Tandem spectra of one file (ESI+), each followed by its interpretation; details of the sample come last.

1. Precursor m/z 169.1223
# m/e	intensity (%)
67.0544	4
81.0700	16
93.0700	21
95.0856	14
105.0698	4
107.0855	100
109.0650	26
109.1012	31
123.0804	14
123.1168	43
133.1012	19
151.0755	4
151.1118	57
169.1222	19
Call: C10H17O2+; most likely C10H16O2 as [M+H]+. No structure assigned. (p = 0.96). RT 1321 s.
Peaks: 81.0700 C6H9+ (C4H8O2 lost) | 93.0700 C7H9+ (C3H8O2 lost) | 95.0856 C7H11+ (C3H6O2 lost) | 105.0698 C8H9+ (C2H8O2 lost) | 107.0855 C8H11+ (C2H6O2 lost) | 109.0650 C7H9O+ (C3H8O lost) | 109.1012 C8H13+ (C2H4O2 lost) | 123.0804 C8H11O+ (C2H6O lost) | 123.1168 C9H15+ (CH2O2 lost) | 133.1012 C10H13+ (2 H2O lost) | 151.1118 C10H15O+ (H2O lost) | 169.1222 C10H17O2+ (precursor)

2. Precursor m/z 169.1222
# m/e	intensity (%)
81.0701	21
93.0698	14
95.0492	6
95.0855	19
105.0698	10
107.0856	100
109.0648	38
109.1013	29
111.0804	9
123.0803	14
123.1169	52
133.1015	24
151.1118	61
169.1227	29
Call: C10H17O2+; most likely C10H16O2 as [M+H]+. No structure assigned. (p = 0.95). RT 1364 s.
Peaks: 81.0701 C6H9+ (C4H8O2 lost) | 93.0698 C7H9+ (C3H8O2 lost) | 95.0492 C6H7O+ (C4H10O lost) | 95.0855 C7H11+ (C3H6O2 lost) | 105.0698 C8H9+ (C2H8O2 lost) | 107.0856 C8H11+ (C2H6O2 lost) | 109.0648 C7H9O+ (C3H8O lost) | 109.1013 C8H13+ (C2H4O2 lost) | 111.0804 C7H11O+ (C3H6O lost) | 123.0803 C8H11O+ (C2H6O lost) | 123.1169 C9H15+ (CH2O2 lost) | 133.1015 C10H13+ (2 H2O lost) | 151.1118 C10H15O+ (H2O lost) | 169.1227 C10H17O2+ (precursor)

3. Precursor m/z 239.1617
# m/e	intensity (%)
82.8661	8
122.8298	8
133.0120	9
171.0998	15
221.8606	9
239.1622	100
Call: Unassigned. RT 1379 s.

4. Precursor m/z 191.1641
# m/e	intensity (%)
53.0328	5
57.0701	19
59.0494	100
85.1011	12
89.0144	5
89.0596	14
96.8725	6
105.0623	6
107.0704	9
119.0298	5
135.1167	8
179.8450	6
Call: C10H23O3+; most likely C10H22O3 as [M+H]+. No structure assigned. Class: Organooxygen compounds. (p = 0.97). RT 1387 s.
Peaks: 57.0701 C4H9+ (C6H14O3 lost) | 59.0494 C3H7O+ (C7H16O2 lost) | 85.1011 C6H13+ (C4H10O3 lost) | 89.0596 C4H9O2+ (C6H14O lost) | 107.0704 C4H11O3+ (C6H12 lost)

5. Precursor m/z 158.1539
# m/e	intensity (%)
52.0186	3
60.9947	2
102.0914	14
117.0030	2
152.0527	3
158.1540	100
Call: C9H20NO+; most likely C9H19NO as [M+H]+. No structure assigned. (p = 0.91). RT 1421 s.
Peaks: 102.0914 C5H12NO+ (C4H8 lost) | 158.1540 C9H20NO+ (precursor)

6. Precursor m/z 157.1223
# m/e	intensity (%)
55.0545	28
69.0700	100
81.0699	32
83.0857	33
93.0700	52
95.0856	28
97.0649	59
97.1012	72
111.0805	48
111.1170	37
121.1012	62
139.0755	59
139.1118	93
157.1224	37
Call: C9H17O2+; most likely C9H16O2 as [M+H]+. No structure assigned. (p = 0.94). RT 1351 s.
Possible structures for C9H16O2 [M+H]+ (probability): Hept-trans-2-en-1-yl acetate, CCCCC=CCOC(C)=O, p=0.03 | hex-2-en-1-yl propanoate, CCCC=CCOC(=O)CC, p=0.03 | Delta-nonalactone, CCCCC1CCCC(=O)O1, p=0.03 | Allyl hexanoate, C=CCOC(=O)CCCCC, p=0.03 | none of these, p=0.88
Peaks: 55.0545 C4H7+ (C5H10O2 lost) | 69.0700 C5H9+ (C4H8O2 lost) | 81.0699 C6H9+ (C3H8O2 lost) | 83.0857 C6H11+ (C3H6O2 lost) | 93.0700 C7H9+ (C2H8O2 lost) | 95.0856 C7H11+ (C2H6O2 lost) | 97.0649 C6H9O+ (C3H8O lost) | 97.1012 C7H13+ (C2H4O2 lost) | 111.0805 C7H11O+ (C2H6O lost) | 111.1170 C8H15+ (CH2O2 lost) | 121.1012 C9H13+ (2 H2O lost) | 139.1118 C9H15O+ (H2O lost) | 157.1224 C9H17O2+ (precursor)

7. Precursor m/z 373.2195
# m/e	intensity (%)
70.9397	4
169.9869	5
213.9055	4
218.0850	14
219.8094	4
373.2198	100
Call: Unknown. RT 1411 s.

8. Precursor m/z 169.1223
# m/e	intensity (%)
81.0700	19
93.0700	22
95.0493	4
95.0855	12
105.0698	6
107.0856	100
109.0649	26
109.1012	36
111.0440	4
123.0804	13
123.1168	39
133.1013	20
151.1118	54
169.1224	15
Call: C10H17O2+; most likely C10H16O2 as [M+H]+. No structure assigned. (p = 0.96). RT 1342 s.
Peaks: 81.0700 C6H9+ (C4H8O2 lost) | 93.0700 C7H9+ (C3H8O2 lost) | 95.0493 C6H7O+ (C4H10O lost) | 95.0855 C7H11+ (C3H6O2 lost) | 105.0698 C8H9+ (C2H8O2 lost) | 107.0856 C8H11+ (C2H6O2 lost) | 109.0649 C7H9O+ (C3H8O lost) | 109.1012 C8H13+ (C2H4O2 lost) | 111.0440 C6H7O2+ (C4H10 lost) | 123.0804 C8H11O+ (C2H6O lost) | 123.1168 C9H15+ (CH2O2 lost) | 133.1013 C10H13+ (2 H2O lost) | 151.1118 C10H15O+ (H2O lost) | 169.1224 C10H17O2+ (precursor)

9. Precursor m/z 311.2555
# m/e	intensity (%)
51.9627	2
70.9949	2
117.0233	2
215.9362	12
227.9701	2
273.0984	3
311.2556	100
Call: Unknown. RT 1401 s.

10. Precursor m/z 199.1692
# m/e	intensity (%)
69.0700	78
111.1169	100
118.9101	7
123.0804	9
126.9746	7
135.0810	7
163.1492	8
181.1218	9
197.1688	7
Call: C12H23O2+; most likely C12H22O2 as [M+H]+. No structure assigned. (p = 0.96). RT 1423 s.
Possible structures for C12H22O2 [M+H]+ (probability): 1-Octen-3-yl butyrate, C=CC(CCCCC)OC(=O)CCC, p=0.33 | none of these, p=0.67
Peaks: 69.0700 C5H9+ (C7H14O2 lost) | 111.1169 C8H15+ (C4H8O2 lost) | 163.1492 C12H19+ (2 H2O lost)

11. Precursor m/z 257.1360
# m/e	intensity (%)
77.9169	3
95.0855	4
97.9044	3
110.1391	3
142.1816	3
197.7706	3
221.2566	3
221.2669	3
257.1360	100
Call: Not annotated. RT 1350 s.

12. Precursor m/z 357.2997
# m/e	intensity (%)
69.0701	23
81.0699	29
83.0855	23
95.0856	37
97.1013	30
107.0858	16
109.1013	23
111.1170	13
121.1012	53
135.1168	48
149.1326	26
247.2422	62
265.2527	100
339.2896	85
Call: C21H40O4, seen as [M+H]+: MG 18:1. RT 1426 s.
Peaks: 69.0701 C5H9+ | 81.0699 C6H9+ | 83.0855 C6H11+ | 95.0856 C7H11+ | 97.1013 C7H13+ | 107.0858 C8H11+ | 109.1013 C8H13+ | 111.1170 C8H15+ | 121.1012 C9H13+ | 135.1168 C10H15+ | 149.1326 C11H17+ | 247.2422 C18H31+ (C3H10O4 lost) | 265.2527 C18H33O+ (C3H8O3 lost) | 339.2896 C21H39O3+ (H2O lost)

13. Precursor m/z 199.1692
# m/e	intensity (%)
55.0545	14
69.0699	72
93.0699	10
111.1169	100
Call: Ion formula C12H23O2+; adduct and structure open. (p = 1.00). RT 1445 s.
Possible structures for C12H24O3 [M+H-H2O]+ (probability): CC(C)C(=O)OCC(C)(C)C(O)C(C)C, p=0.16 | none of these, p=0.84
Peaks: 55.0545 C4H7+ (C8H16O2 lost) | 69.0699 C5H9+ (C7H14O2 lost) | 93.0699 C7H9+ (C5H14O2 lost) | 111.1169 C8H15+ (C4H8O2 lost)

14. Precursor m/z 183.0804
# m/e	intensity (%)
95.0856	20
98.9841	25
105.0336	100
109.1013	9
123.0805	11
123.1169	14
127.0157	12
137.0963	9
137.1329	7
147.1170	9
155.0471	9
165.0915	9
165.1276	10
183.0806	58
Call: C13H11O+; most likely C13H10O as [M+H]+. No structure assigned. (p = 0.98). RT 1318 s.
Possible structures for C13H10O [M+H]+ (probability): Benzophenone, O=C(c1ccccc1)c1ccccc1, p=0.36 | none of these, p=0.64
Peaks: 105.0336 C7H5O+ (C6H6 lost) | 183.0806 C13H11O+ (precursor)

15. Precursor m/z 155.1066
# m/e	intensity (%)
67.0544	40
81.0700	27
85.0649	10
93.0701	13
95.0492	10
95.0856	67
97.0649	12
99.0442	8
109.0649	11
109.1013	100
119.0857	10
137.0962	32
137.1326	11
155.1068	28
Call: C9H15O2+; most likely C9H14O2 as [M+H]+. No structure assigned. (p = 0.82). RT 1336 s.
Possible structures for C9H14O2 [M+H]+ (probability): 5-pent-1-enyloxolan-2-one, CCCC=CC1CCC(=O)O1, p=0.18 | none of these, p=0.82
Peaks: 67.0544 C5H7+ (C4H8O2 lost) | 81.0700 C6H9+ (C3H6O2 lost) | 85.0649 C5H9O+ (C4H6O lost) | 93.0701 C7H9+ (C2H6O2 lost) | 95.0492 C6H7O+ (C3H8O lost) | 95.0856 C7H11+ (C2H4O2 lost) | 97.0649 C6H9O+ (C3H6O lost) | 99.0442 C5H7O2+ (C4H8 lost) | 109.0649 C7H9O+ (C2H6O lost) | 109.1013 C8H13+ (CH2O2 lost) | 119.0857 C9H11+ (2 H2O lost) | 137.0962 C9H13O+ (H2O lost) | 155.1068 C9H15O2+ (precursor)

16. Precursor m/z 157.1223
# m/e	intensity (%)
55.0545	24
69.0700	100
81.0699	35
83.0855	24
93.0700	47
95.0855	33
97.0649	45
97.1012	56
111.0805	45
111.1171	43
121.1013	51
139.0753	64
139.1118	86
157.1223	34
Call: C9H17O2+; most likely C9H16O2 as [M+H]+. No structure assigned. Class: Lactones. (p = 0.93). RT 1372 s.
Possible structures for C9H16O2 [M+H]+ (probability): Hept-trans-2-en-1-yl acetate, CCCCC=CCOC(C)=O, p=0.03 | hex-2-en-1-yl propanoate, CCCC=CCOC(=O)CC, p=0.03 | Delta-nonalactone, CCCCC1CCCC(=O)O1, p=0.03 | Allyl hexanoate, C=CCOC(=O)CCCCC, p=0.03 | none of these, p=0.88
Peaks: 55.0545 C4H7+ (C5H10O2 lost) | 69.0700 C5H9+ (C4H8O2 lost) | 81.0699 C6H9+ (C3H8O2 lost) | 83.0855 C6H11+ (C3H6O2 lost) | 93.0700 C7H9+ (C2H8O2 lost) | 95.0855 C7H11+ (C2H6O2 lost) | 97.0649 C6H9O+ (C3H8O lost) | 97.1012 C7H13+ (C2H4O2 lost) | 111.0805 C7H11O+ (C2H6O lost) | 111.1171 C8H15+ (CH2O2 lost) | 121.1013 C9H13+ (2 H2O lost) | 139.1118 C9H15O+ (H2O lost) | 157.1223 C9H17O2+ (precursor)

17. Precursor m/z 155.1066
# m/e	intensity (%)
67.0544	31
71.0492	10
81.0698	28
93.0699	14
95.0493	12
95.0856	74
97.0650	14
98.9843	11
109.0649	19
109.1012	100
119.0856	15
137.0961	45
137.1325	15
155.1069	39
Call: C9H15O2+; most likely C9H14O2 as [M+H]+. No structure assigned. (p = 0.80). RT 1359 s.
Possible structures for C9H14O2 [M+H]+ (probability): 5-pent-1-enyloxolan-2-one, CCCC=CC1CCC(=O)O1, p=0.17 | none of these, p=0.83
Peaks: 67.0544 C5H7+ (C4H8O2 lost) | 71.0492 C4H7O+ (C5H8O lost) | 81.0698 C6H9+ (C3H6O2 lost) | 93.0699 C7H9+ (C2H6O2 lost) | 95.0493 C6H7O+ (C3H8O lost) | 95.0856 C7H11+ (C2H4O2 lost) | 97.0650 C6H9O+ (C3H6O lost) | 109.0649 C7H9O+ (C2H6O lost) | 109.1012 C8H13+ (CH2O2 lost) | 119.0856 C9H11+ (2 H2O lost) | 137.0961 C9H13O+ (H2O lost) | 155.1069 C9H15O2+ (precursor)

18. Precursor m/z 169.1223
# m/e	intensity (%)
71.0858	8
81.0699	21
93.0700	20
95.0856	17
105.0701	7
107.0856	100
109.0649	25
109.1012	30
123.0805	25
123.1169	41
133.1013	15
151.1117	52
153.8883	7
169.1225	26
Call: C10H17O2+; most likely C10H16O2 as [M+H]+. No structure assigned. (p = 0.95). RT 1385 s.
Peaks: 71.0858 C5H11+ (C5H6O2 lost) | 81.0699 C6H9+ (C4H8O2 lost) | 93.0700 C7H9+ (C3H8O2 lost) | 95.0856 C7H11+ (C3H6O2 lost) | 105.0701 C8H9+ (C2H8O2 lost) | 107.0856 C8H11+ (C2H6O2 lost) | 109.0649 C7H9O+ (C3H8O lost) | 109.1012 C8H13+ (C2H4O2 lost) | 123.0805 C8H11O+ (C2H6O lost) | 123.1169 C9H15+ (CH2O2 lost) | 133.1013 C10H13+ (2 H2O lost) | 151.1117 C10H15O+ (H2O lost) | 169.1225 C10H17O2+ (precursor)

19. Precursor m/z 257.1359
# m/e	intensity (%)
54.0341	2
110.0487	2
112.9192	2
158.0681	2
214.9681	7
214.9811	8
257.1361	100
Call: No annotation. RT 1435 s.

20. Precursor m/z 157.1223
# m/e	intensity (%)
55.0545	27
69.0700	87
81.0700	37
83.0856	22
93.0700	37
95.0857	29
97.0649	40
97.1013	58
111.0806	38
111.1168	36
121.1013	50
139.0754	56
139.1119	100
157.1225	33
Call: C9H17O2+; most likely C9H16O2 as [M+H]+. No structure assigned. (p = 0.94). RT 1330 s.
Possible structures for C9H16O2 [M+H]+ (probability): Hept-trans-2-en-1-yl acetate, CCCCC=CCOC(C)=O, p=0.03 | hex-2-en-1-yl propanoate, CCCC=CCOC(=O)CC, p=0.03 | Delta-nonalactone, CCCCC1CCCC(=O)O1, p=0.03 | Allyl hexanoate, C=CCOC(=O)CCCCC, p=0.03 | none of these, p=0.88
Peaks: 55.0545 C4H7+ (C5H10O2 lost) | 69.0700 C5H9+ (C4H8O2 lost) | 81.0700 C6H9+ (C3H8O2 lost) | 83.0856 C6H11+ (C3H6O2 lost) | 93.0700 C7H9+ (C2H8O2 lost) | 95.0857 C7H11+ (C2H6O2 lost) | 97.0649 C6H9O+ (C3H8O lost) | 97.1013 C7H13+ (C2H4O2 lost) | 111.0806 C7H11O+ (C2H6O lost) | 111.1168 C8H15+ (CH2O2 lost) | 121.1013 C9H13+ (2 H2O lost) | 139.1119 C9H15O+ (H2O lost) | 157.1225 C9H17O2+ (precursor)

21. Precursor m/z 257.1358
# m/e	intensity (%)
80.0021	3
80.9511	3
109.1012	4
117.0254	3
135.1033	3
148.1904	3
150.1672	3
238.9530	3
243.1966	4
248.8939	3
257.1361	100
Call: No confident match or formula. RT 1327 s.

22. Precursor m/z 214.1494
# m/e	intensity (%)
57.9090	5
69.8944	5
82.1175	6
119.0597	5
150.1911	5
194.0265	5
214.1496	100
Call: Not annotated. RT 1437 s.

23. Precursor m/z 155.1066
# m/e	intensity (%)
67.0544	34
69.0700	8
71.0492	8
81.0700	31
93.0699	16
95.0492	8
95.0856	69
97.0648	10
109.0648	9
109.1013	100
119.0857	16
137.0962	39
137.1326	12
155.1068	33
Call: C9H15O2+; most likely C9H14O2 as [M+H]+. No structure assigned. (p = 0.82). RT 1314 s.
Possible structures for C9H14O2 [M+H]+ (probability): 5-pent-1-enyloxolan-2-one, CCCC=CC1CCC(=O)O1, p=0.18 | none of these, p=0.82
Peaks: 67.0544 C5H7+ (C4H8O2 lost) | 69.0700 C5H9+ (C4H6O2 lost) | 71.0492 C4H7O+ (C5H8O lost) | 81.0700 C6H9+ (C3H6O2 lost) | 93.0699 C7H9+ (C2H6O2 lost) | 95.0492 C6H7O+ (C3H8O lost) | 95.0856 C7H11+ (C2H4O2 lost) | 97.0648 C6H9O+ (C3H6O lost) | 109.0648 C7H9O+ (C2H6O lost) | 109.1013 C8H13+ (CH2O2 lost) | 119.0857 C9H11+ (2 H2O lost) | 137.0962 C9H13O+ (H2O lost) | 155.1068 C9H15O2+ (precursor)

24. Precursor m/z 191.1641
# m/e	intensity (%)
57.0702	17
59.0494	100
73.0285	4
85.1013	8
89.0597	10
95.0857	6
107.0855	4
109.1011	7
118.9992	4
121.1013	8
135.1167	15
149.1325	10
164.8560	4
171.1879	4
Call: C10H23O3+; most likely C10H22O3 as [M+H]+. No structure assigned. (p = 0.95). RT 1430 s.
Peaks: 57.0702 C4H9+ (C6H14O3 lost) | 59.0494 C3H7O+ (C7H16O2 lost) | 85.1013 C6H13+ (C4H10O3 lost) | 89.0597 C4H9O2+ (C6H14O lost) | 95.0857 C7H11+ (C3H12O3 lost) | 107.0855 C8H11+ (C2H12O3 lost) | 109.1011 C8H13+ (C2H10O3 lost) | 121.1013 C9H13+ (CH10O3 lost)

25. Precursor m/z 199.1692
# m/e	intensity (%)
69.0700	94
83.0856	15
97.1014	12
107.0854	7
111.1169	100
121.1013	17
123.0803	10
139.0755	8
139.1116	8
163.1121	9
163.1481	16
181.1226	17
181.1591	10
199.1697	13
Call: Ion formula C12H23O2+; adduct and structure open. (p = 1.00). RT 1335 s.
Peaks: 69.0700 C5H9+ (C7H14O2 lost) | 83.0856 C6H11+ (C6H12O2 lost) | 97.1014 C7H13+ (C5H10O2 lost) | 107.0854 C8H11+ (C4H12O2 lost) | 111.1169 C8H15+ (C4H8O2 lost) | 121.1013 C9H13+ (C3H10O2 lost) | 139.1116 C9H15O+ (C3H8O lost) | 163.1481 C12H19+ (2 H2O lost) | 181.1591 C12H21O+ (H2O lost) | 199.1697 C12H23O2+ (precursor)

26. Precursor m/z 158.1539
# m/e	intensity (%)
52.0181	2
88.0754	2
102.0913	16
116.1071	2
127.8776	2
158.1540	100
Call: C9H20NO+; most likely C9H19NO as [M+H]+. No structure assigned. (p = 0.95). RT 1442 s.
Peaks: 88.0754 C4H10NO+ (C5H10 lost) | 102.0913 C5H12NO+ (C4H8 lost) | 116.1071 C6H14NO+ (C3H6 lost) | 158.1540 C9H20NO+ (precursor)

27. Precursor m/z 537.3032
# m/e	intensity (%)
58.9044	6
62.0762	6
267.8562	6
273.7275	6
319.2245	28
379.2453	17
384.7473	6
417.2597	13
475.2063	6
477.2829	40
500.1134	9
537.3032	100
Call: C27H46NaO9+; most likely C27H46O9 as [M+Na]+. No structure assigned. (p = 0.95). RT 1446 s.
Peaks: 319.2245 C18H32NaO3+ | 379.2453 C20H36NaO5+ (C7H10O4 lost) | 477.2829 C25H42NaO7+ (C2H4O2 lost) | 537.3032 C27H46NaO9+ (precursor)

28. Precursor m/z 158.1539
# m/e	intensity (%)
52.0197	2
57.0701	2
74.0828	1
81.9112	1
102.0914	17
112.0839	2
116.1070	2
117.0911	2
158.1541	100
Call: C9H20NO+; most likely C9H19NO as [M+H]+. No structure assigned. (p = 0.94). RT 1400 s.
Peaks: 57.0701 C4H9+ (C5H11NO lost) | 102.0914 C5H12NO+ (C4H8 lost) | 116.1070 C6H14NO+ (C3H6 lost) | 158.1541 C9H20NO+ (precursor)

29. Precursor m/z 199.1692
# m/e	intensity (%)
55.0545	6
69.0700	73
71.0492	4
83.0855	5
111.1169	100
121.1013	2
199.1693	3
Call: Ion formula C12H23O2+; adduct and structure open. (p = 1.00). RT 1401 s.
Possible structures for C12H24O3 [M+H-H2O]+ (probability): CC(C)C(=O)OCC(C)(C)C(O)C(C)C, p=0.16 | none of these, p=0.84
Peaks: 55.0545 C4H7+ (C8H16O2 lost) | 69.0700 C5H9+ (C7H14O2 lost) | 83.0855 C6H11+ (C6H12O2 lost) | 111.1169 C8H15+ (C4H8O2 lost) | 199.1693 C12H23O2+ (precursor)

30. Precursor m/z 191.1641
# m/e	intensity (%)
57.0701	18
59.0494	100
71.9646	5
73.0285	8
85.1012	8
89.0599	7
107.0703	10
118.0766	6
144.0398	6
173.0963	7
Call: C10H23O3+; most likely C10H22O3 as [M+H]+. No structure assigned. (p = 0.96). RT 1366 s.
Peaks: 57.0701 C4H9+ (C6H14O3 lost) | 59.0494 C3H7O+ (C7H16O2 lost) | 73.0285 C3H5O2+ (C7H18O lost) | 85.1012 C6H13+ (C4H10O3 lost) | 89.0599 C4H9O2+ (C6H14O lost) | 107.0703 C4H11O3+ (C6H12 lost)

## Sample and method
Run type: blank
Method: laboratory 24
Title: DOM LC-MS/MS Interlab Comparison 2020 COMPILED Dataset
